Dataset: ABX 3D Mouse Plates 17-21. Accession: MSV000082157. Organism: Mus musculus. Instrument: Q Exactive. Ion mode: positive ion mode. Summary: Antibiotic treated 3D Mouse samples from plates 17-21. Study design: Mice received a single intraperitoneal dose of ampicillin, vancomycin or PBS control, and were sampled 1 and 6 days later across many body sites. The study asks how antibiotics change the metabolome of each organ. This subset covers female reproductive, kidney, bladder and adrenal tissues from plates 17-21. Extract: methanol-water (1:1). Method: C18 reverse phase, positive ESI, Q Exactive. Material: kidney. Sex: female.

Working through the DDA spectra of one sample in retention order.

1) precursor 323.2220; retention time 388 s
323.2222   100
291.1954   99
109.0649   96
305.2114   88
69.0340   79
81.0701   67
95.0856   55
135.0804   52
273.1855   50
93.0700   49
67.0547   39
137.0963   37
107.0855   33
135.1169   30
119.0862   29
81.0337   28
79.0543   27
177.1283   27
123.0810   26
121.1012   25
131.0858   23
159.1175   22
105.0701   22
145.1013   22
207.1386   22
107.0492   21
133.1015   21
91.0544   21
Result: Composition C19H31O4+; not identified further. (p = 1.00).
Peaks: 323.2222 C19H31O4+ precursor; 305.2114 C19H29O3+ loss of H2O; 291.1954 C18H27O3+ loss of CH4O; 273.1855 C18H25O2+ loss of CH6O2; 207.1386 C13H19O2+; 177.1283 C12H17O+; 159.1175 C12H15+; 145.1013 C11H13+; 137.0963 C9H13O+; 135.1169 C10H15+; 135.0804 C9H11O+; 133.1015 C10H13+; 131.0858 C10H11+; 123.0810 C8H11O+; 121.1012 C9H13+; 119.0862 C9H11+; 109.0649 C7H9O+; 107.0855 C8H11+; 107.0492 C7H7O+; 105.0701 C8H9+; 95.0856 C7H11+; 93.0700 C7H9+; 91.0544 C7H7+; 81.0701 C6H9+; 81.0337 C5H5O+; 79.0543 C6H7+; 69.0340 C4H5O+; 67.0547 C5H7+

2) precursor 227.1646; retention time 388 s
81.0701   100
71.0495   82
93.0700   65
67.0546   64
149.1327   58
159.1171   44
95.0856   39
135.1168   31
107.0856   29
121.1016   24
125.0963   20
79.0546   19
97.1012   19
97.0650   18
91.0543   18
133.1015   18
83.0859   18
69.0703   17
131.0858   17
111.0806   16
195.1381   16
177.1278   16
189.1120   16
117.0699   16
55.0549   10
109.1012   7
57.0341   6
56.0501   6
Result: Ion C13H23O3+, likely [M+H]+ of C13H22O3; structure open. (p = 0.77).
Peaks: 195.1381 C12H19O2+ loss of CH4O; 177.1278 C12H17O+ loss of CH6O2; 159.1171 C12H15+ loss of CH8O3; 149.1327 C11H17+ loss of C2H6O3; 135.1168 C10H15+ loss of C3H8O3; 133.1015 C10H13+ loss of C3H10O3; 131.0858 C10H11+ loss of C3H12O3; 125.0963 C8H13O+; 121.1016 C9H13+; 117.0699 C9H9+; 111.0806 C7H11O+; 109.1012 C8H13+; 107.0856 C8H11+; 97.1012 C7H13+; 97.0650 C6H9O+; 95.0856 C7H11+; 93.0700 C7H9+; 91.0543 C7H7+; 83.0859 C6H11+; 81.0701 C6H9+; 79.0546 C6H7+; 71.0495 C4H7O+; 69.0703 C5H9+; 67.0546 C5H7+; 57.0341 C3H5O+; 55.0549 C4H7+

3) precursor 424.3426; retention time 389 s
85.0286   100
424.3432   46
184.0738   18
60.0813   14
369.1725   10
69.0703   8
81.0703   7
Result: Composition C25H46NO4+; not identified further. (p = 1.00).
Peaks: 424.3432 C25H46NO4+ precursor; 184.0738 C9H12O4+•; 85.0286 C4H5O2+; 81.0703 C6H9+; 69.0703 C5H9+; 60.0813 C3H10N+

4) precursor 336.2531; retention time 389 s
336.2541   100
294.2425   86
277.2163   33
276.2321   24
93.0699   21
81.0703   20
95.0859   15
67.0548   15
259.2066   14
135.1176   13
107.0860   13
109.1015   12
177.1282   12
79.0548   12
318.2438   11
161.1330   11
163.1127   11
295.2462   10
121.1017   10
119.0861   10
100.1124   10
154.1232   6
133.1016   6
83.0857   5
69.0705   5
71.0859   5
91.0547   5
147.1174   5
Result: Composition C20H34NO3+; not identified further. (p = 0.99).
Peaks: 336.2541 C20H34NO3+ precursor; 318.2438 C20H32NO2+ loss of H2O; 294.2425 C18H32NO2+ loss of C2H2O; 277.2163 C18H29O2+ loss of C2H5NO; 276.2321 C18H30NO+ loss of C2H4O2; 259.2066 C18H27O+ loss of C2H7NO2; 177.1282 C12H17O+; 163.1127 C11H15O+; 161.1330 C12H17+; 154.1232 C9H16NO+; 147.1174 C11H15+; 135.1176 C10H15+; 133.1016 C10H13+; 121.1017 C9H13+; 119.0861 C9H11+; 109.1015 C8H13+; 107.0860 C8H11+; 100.1124 C6H14N+; 95.0859 C7H11+; 93.0699 C7H9+; 91.0547 C7H7+; 83.0857 C6H11+; 81.0703 C6H9+; 79.0548 C6H7+; 71.0859 C5H11+; 69.0705 C5H9+; 67.0548 C5H7+

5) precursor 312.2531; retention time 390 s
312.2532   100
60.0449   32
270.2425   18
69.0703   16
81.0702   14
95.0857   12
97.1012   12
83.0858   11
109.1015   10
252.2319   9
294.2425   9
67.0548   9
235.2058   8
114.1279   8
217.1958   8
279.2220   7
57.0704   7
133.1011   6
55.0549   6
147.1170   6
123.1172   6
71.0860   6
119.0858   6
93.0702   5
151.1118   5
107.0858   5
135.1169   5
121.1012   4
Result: Composition C18H34NO3+; not identified further. (p = 0.99).
Peaks: 312.2532 C18H34NO3+ precursor; 294.2425 C18H32NO2+ loss of H2O; 270.2425 C16H32NO2+ loss of C2H2O; 252.2319 C16H30NO+ loss of C2H4O2; 235.2058 C16H27O+ loss of C2H7NO2; 217.1958 C16H25+ loss of C2H9NO3; 151.1118 C10H15O+; 147.1170 C11H15+; 135.1169 C10H15+; 133.1011 C10H13+; 123.1172 C9H15+; 121.1012 C9H13+; 119.0858 C9H11+; 114.1279 C7H16N+; 109.1015 C8H13+; 107.0858 C8H11+; 97.1012 C7H13+; 95.0857 C7H11+; 93.0702 C7H9+; 83.0858 C6H11+; 81.0702 C6H9+; 71.0860 C5H11+; 69.0703 C5H9+; 67.0548 C5H7+; 60.0449 C2H6NO+; 57.0704 C4H9+; 55.0549 C4H7+

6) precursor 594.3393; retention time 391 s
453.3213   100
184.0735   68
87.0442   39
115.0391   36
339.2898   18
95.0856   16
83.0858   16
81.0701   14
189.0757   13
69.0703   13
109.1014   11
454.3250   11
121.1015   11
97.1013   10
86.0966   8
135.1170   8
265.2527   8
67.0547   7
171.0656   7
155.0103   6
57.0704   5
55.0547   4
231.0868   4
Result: Composition C28H53NO10P+; not identified further. (p = 0.96).
Peaks: 453.3213 C26H45O6+; 339.2898 C21H39O3+; 265.2527 C18H33O+; 231.0868 C10H15O6+; 189.0757 C8H13O5+; 184.0735 C5H15NO4P+; 171.0656 C8H11O4+; 155.0103 C3H8O5P+; 135.1170 C10H15+; 121.1015 C9H13+; 115.0391 C5H7O3+; 109.1014 C8H13+; 97.1013 C7H13+; 95.0856 C7H11+; 87.0442 C4H7O2+; 86.0966 C5H12N+; 83.0858 C6H11+; 81.0701 C6H9+; 69.0703 C5H9+; 67.0547 C5H7+; 57.0704 C4H9+; 55.0547 C4H7+

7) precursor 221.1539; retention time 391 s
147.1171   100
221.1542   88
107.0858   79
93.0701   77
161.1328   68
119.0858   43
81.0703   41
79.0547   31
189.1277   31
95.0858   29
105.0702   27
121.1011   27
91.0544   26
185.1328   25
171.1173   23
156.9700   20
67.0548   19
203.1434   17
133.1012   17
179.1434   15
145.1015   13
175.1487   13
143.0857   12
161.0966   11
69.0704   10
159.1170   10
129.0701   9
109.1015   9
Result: Composition C14H21O2+; not identified further. (p = 1.00).
Peaks: 221.1542 C14H21O2+ precursor; 203.1434 C14H19O+ loss of H2O; 189.1277 C13H17O+ loss of CH4O; 185.1328 C14H17+ loss of 2 H2O; 179.1434 C12H19O+ loss of C2H2O; 175.1487 C13H19+ loss of CH2O2; 171.1173 C13H15+ loss of CH6O2; 161.1328 C12H17+ loss of C2H4O2; 161.0966 C11H13O+ loss of C3H8O; 159.1170 C12H15+ loss of C2H6O2; 147.1171 C11H15+ loss of C3H6O2; 145.1015 C11H13+ loss of C3H8O2; 143.0857 C11H11+ loss of C3H10O2; 133.1012 C10H13+ loss of C4H8O2; 121.1011 C9H13+; 119.0858 C9H11+; 109.1015 C8H13+; 107.0858 C8H11+; 105.0702 C8H9+; 95.0858 C7H11+; 93.0701 C7H9+; 91.0544 C7H7+; 81.0703 C6H9+; 79.0547 C6H7+; 69.0704 C5H9+; 67.0548 C5H7+

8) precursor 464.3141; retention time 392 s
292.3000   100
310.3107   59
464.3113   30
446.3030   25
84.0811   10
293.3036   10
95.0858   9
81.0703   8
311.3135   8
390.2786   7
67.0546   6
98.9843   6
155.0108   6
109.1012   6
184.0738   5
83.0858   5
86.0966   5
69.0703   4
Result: Ion C23H47NO6P+, likely [M+H]+ of C23H46NO6P; structure open. (p = 0.98).
Possible structures for C23H46NO6P [M+H]+ (probability): 0.13 CCCCCC=CCC=CCCCCCCCCNCCOP(=O)(O)OCC(O)CO (in silico); 0.87 not listed
Peaks: 464.3113 C23H47NO6P+ precursor; 446.3030 C23H45NO5P+ loss of H2O; 390.2786 C20H41NO4P+ loss of C3H6O2; 310.3107 C20H40NO+; 292.3000 C20H38N+; 184.0738 C5H15NO4P+; 155.0108 C3H8O5P+; 109.1012 C8H13+; 98.9843 H4O4P+; 95.0858 C7H11+; 86.0966 C5H12N+; 84.0811 C5H10N+; 83.0858 C6H11+; 81.0703 C6H9+; 69.0703 C5H9+; 67.0546 C5H7+

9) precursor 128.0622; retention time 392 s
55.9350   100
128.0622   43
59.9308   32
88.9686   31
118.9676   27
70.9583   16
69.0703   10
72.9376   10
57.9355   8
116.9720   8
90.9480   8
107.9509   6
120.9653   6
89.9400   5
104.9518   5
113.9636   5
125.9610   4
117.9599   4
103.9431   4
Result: Not annotated.

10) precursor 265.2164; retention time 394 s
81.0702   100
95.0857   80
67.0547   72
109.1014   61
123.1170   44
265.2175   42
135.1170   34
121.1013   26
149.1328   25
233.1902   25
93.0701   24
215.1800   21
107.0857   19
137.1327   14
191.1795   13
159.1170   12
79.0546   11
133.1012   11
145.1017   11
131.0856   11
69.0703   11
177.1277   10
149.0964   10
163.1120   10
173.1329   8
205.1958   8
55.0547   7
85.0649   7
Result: Composition C17H29O2+; not identified further. (p = 1.00).
Peaks: 265.2175 C17H29O2+ precursor; 233.1902 C16H25O+ loss of CH4O; 215.1800 C16H23+ loss of CH6O2; 205.1958 C15H25+ loss of C2H4O2; 191.1795 C14H23+ loss of C3H6O2; 177.1277 C12H17O+ loss of C5H12O; 163.1120 C11H15O+; 149.1328 C11H17+; 149.0964 C10H13O+; 145.1017 C11H13+; 137.1327 C10H17+; 135.1170 C10H15+; 133.1012 C10H13+; 131.0856 C10H11+; 123.1170 C9H15+; 121.1013 C9H13+; 109.1014 C8H13+; 107.0857 C8H11+; 95.0857 C7H11+; 93.0701 C7H9+; 85.0649 C5H9O+; 81.0702 C6H9+; 79.0546 C6H7+; 69.0703 C5H9+; 67.0547 C5H7+; 55.0547 C4H7+

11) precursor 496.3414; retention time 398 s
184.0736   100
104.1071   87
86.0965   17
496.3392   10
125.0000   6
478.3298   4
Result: [M+H]+ of LPC 16:0, C24H50NO7P (rule-based lipid annotation).
Peaks: 496.3392 C24H51NO7P+ precursor; 478.3298 C24H49NO6P+ loss of H2O; 184.0736 C5H15NO4P+; 125.0000 C2H6O4P+; 104.1071 C5H14NO+; 86.0965 C5H12N+

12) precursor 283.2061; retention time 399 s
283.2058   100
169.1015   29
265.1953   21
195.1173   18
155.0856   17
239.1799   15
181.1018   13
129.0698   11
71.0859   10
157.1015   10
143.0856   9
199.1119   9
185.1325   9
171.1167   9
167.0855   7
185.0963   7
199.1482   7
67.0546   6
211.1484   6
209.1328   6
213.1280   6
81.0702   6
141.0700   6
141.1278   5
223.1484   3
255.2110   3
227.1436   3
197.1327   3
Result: Composition C20H27O+; not identified further. (p = 1.00).
Peaks: 283.2058 C20H27O+ precursor; 265.1953 C20H25+ loss of H2O; 255.2110 C19H27+ loss of CO; 239.1799 C18H23+ loss of C2H4O; 227.1436 C16H19O+ loss of C4H8; 223.1484 C17H19+ loss of C3H8O; 213.1280 C15H17O+ loss of C5H10; 211.1484 C16H19+ loss of C4H8O; 209.1328 C16H17+ loss of C4H10O; 199.1482 C15H19+ loss of C5H8O; 199.1119 C14H15O+ loss of C6H12; 197.1327 C15H17+ loss of C5H10O; 195.1173 C15H15+ loss of C5H12O; 185.1325 C14H17+ loss of C6H10O; 185.0963 C13H13O+ loss of C7H14; 181.1018 C14H13+; 171.1167 C13H15+; 169.1015 C13H13+; 167.0855 C13H11+; 157.1015 C12H13+; 155.0856 C12H11+; 143.0856 C11H11+; 141.1278 C9H17O+; 141.0700 C11H9+; 129.0698 C10H9+; 81.0702 C6H9+; 71.0859 C5H11+; 67.0546 C5H7+

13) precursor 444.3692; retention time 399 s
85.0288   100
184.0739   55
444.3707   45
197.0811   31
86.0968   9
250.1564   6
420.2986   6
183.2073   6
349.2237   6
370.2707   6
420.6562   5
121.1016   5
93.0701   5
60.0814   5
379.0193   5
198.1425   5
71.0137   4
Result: CAR 18:0;O, C25H49NO5, [M+H]+; acylcarnitine by its class-specific fragments.
Peaks: 444.3707 C25H50NO5+ precursor; 197.0811 C10H13O4+; 184.0739 C9H12O4+•; 121.1016 C9H13+; 93.0701 C7H9+; 86.0968 C5H12N+; 85.0288 C4H5O2+; 71.0137 C3H3O2+; 60.0814 C3H10N+

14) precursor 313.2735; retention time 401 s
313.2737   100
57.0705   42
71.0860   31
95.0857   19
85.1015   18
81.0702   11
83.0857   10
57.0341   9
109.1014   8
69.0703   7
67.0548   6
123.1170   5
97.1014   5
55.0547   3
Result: Composition C19H37O3+; not identified further. (p = 1.00).
Peaks: 313.2737 C19H37O3+ precursor; 123.1170 C9H15+; 109.1014 C8H13+; 97.1014 C7H13+; 95.0857 C7H11+; 85.1015 C6H13+; 83.0857 C6H11+; 81.0702 C6H9+; 71.0860 C5H11+; 69.0703 C5H9+; 67.0548 C5H7+; 57.0705 C4H9+; 57.0341 C3H5O+; 55.0547 C4H7+

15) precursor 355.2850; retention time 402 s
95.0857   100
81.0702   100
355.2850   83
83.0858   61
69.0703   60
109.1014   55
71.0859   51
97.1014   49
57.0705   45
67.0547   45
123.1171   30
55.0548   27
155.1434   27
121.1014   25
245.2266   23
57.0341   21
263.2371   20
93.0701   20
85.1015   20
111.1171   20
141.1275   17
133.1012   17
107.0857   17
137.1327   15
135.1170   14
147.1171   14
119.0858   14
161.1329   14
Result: Ion C21H39O4+, likely [M+H]+ of C21H38O4; structure open. Class: Fatty Acyls. (p = 0.94).
Peaks: 355.2850 C21H39O4+ precursor; 263.2371 C18H31O+ loss of C3H8O3; 245.2266 C18H29+; 161.1329 C12H17+; 155.1434 C10H19O+; 147.1171 C11H15+; 141.1275 C9H17O+; 137.1327 C10H17+; 135.1170 C10H15+; 133.1012 C10H13+; 123.1171 C9H15+; 121.1014 C9H13+; 119.0858 C9H11+; 111.1171 C8H15+; 109.1014 C8H13+; 107.0857 C8H11+; 97.1014 C7H13+; 95.0857 C7H11+; 93.0701 C7H9+; 85.1015 C6H13+; 83.0858 C6H11+; 81.0702 C6H9+; 71.0859 C5H11+; 69.0703 C5H9+; 67.0547 C5H7+; 57.0705 C4H9+; 57.0341 C3H5O+; 55.0548 C4H7+

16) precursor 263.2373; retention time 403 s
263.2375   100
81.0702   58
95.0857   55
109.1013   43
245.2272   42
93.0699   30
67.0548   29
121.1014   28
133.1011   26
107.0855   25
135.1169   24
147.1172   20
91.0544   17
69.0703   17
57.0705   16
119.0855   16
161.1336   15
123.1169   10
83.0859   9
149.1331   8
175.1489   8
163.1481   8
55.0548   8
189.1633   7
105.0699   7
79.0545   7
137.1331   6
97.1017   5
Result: Composition C18H31O+; not identified further. (p = 1.00).
Peaks: 263.2375 C18H31O+ precursor; 245.2272 C18H29+ loss of H2O; 189.1633 C14H21+ loss of C4H10O; 175.1489 C13H19+ loss of C5H12O; 163.1481 C12H19+; 161.1336 C12H17+; 149.1331 C11H17+; 147.1172 C11H15+; 137.1331 C10H17+; 135.1169 C10H15+; 133.1011 C10H13+; 123.1169 C9H15+; 121.1014 C9H13+; 119.0855 C9H11+; 109.1013 C8H13+; 107.0855 C8H11+; 105.0699 C8H9+; 97.1017 C7H13+; 95.0857 C7H11+; 93.0699 C7H9+; 91.0544 C7H7+; 83.0859 C6H11+; 81.0702 C6H9+; 79.0545 C6H7+; 69.0703 C5H9+; 67.0548 C5H7+; 57.0705 C4H9+; 55.0548 C4H7+

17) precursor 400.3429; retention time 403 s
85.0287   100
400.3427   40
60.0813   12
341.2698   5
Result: Composition C23H46NO4+; not identified further. (p = 1.00).
Peaks: 400.3427 C23H46NO4+ precursor; 341.2698 C20H37O4+ loss of C3H9N; 85.0287 C4H5O2+; 60.0813 C3H10N+

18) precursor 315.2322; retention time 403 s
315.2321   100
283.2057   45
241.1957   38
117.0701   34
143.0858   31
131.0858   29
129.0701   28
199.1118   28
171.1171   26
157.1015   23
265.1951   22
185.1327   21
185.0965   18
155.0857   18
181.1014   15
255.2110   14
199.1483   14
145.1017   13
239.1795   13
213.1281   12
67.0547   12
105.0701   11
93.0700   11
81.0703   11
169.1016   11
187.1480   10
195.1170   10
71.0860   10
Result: Composition C21H31O2+; not identified further. (p = 1.00).
Peaks: 315.2321 C21H31O2+ precursor; 283.2057 C20H27O+ loss of CH4O; 265.1951 C20H25+ loss of CH6O2; 255.2110 C19H27+ loss of C2H4O2; 241.1957 C18H25+ loss of C3H6O2; 239.1795 C18H23+ loss of C3H8O2; 213.1281 C15H17O+; 199.1483 C15H19+; 199.1118 C14H15O+; 187.1480 C14H19+; 185.1327 C14H17+; 185.0965 C13H13O+; 171.1171 C13H15+; 169.1016 C13H13+; 157.1015 C12H13+; 155.0857 C12H11+; 145.1017 C11H13+; 143.0858 C11H11+; 131.0858 C10H11+; 129.0701 C10H9+; 117.0701 C9H9+; 105.0701 C8H9+; 93.0700 C7H9+; 81.0703 C6H9+; 71.0860 C5H11+; 67.0547 C5H7+

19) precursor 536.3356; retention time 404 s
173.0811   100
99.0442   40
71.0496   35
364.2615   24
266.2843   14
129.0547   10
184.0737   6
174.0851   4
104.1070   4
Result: Composition C26H51NO8P+; not identified further. Class: Glycerophospholipids. (p = 0.98).
Peaks: 364.2615 C18H39NO4P+; 266.2843 C18H36N+; 184.0737 C5H15NO4P+; 173.0811 C8H13O4+; 129.0547 C6H9O3+; 104.1070 C5H14NO+; 99.0442 C5H7O2+; 71.0496 C4H7O+

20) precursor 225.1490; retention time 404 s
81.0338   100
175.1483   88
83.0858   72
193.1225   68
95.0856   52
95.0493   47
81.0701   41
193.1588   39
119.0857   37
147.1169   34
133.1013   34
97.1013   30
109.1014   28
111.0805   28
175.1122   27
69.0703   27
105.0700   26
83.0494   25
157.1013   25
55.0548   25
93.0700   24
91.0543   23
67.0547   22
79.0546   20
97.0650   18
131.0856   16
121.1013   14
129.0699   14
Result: Ion C13H21O3+, likely [M+H]+ of C13H20O3; structure open. (p = 0.84).
Possible structures for C13H20O3 [M+H]+ (probability): 0.36 methyl 8-(furan-2-yl)octanoate, COC(=O)CCCCCCCc1ccco1; 0.03 Methyl jasmonate, CCC=CCC1C(=O)CCC1CC(=O)OC; 0.61 not listed
Peaks: 193.1225 C12H17O2+ loss of CH4O; 175.1122 C12H15O+ loss of CH6O2; 157.1013 C12H13+ loss of CH8O3; 147.1169 C11H15+ loss of C2H6O3; 133.1013 C10H13+ loss of C3H8O3; 131.0856 C10H11+ loss of C3H10O3; 129.0699 C10H9+ loss of C3H12O3; 121.1013 C9H13+; 119.0857 C9H11+; 111.0805 C7H11O+; 109.1014 C8H13+; 105.0700 C8H9+; 97.1013 C7H13+; 97.0650 C6H9O+; 95.0856 C7H11+; 95.0493 C6H7O+; 93.0700 C7H9+; 91.0543 C7H7+; 83.0858 C6H11+; 83.0494 C5H7O+; 81.0701 C6H9+; 81.0338 C5H5O+; 79.0546 C6H7+; 69.0703 C5H9+; 67.0547 C5H7+; 55.0548 C4H7+
